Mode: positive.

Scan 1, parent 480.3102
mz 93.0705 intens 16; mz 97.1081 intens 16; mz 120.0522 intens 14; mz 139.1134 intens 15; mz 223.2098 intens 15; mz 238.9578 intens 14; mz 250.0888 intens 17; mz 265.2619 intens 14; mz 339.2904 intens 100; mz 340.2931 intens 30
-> Level 3: LPE 18:1 | C23H46NO7P | [M+H]+. Retention time: 6.7 min.

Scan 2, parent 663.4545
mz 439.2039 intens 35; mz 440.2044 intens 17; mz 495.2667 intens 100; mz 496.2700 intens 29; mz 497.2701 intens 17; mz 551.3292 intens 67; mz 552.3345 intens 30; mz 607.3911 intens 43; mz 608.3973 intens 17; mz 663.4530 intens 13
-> Tris(2,4-di-tert-butylphenyl)phosphate, C42H63O4P, [M+H]+, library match (level 2). SMILES CC(C)(C)c1ccc(OP(=O)(Oc2ccc(C(C)(C)C)cc2C(C)(C)C)Oc2ccc(C(C)(C)C)cc2C(C)(C)C)c(C(C)(C)C)c1. Retention time: 9.8 min.

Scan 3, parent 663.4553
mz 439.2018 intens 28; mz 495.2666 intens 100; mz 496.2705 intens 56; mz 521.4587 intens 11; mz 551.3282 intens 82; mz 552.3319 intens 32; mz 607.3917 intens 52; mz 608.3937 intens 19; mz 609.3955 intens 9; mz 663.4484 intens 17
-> Level 3: C42H63O4P | [M+H]+ | Tris(2,4-di-tert-butylphenyl)phosphate or isomer | CC(C)(C)c1ccc(OP(=O)(Oc2ccc(C(C)(C)C)cc2C(C)(C)C)Oc2ccc(C(C)(C)C)cc2C(C)(C)C)c(C(C)(C)C)c1. Retention time: 8.8 min.

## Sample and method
Organism listed for the study: Homo sapiens
Acquired on: maXis
Preparation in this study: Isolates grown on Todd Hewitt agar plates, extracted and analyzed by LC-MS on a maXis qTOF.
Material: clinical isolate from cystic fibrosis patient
Medium: Todd Hewitt agar
Study: CF Strains Todd Hewitt Agar
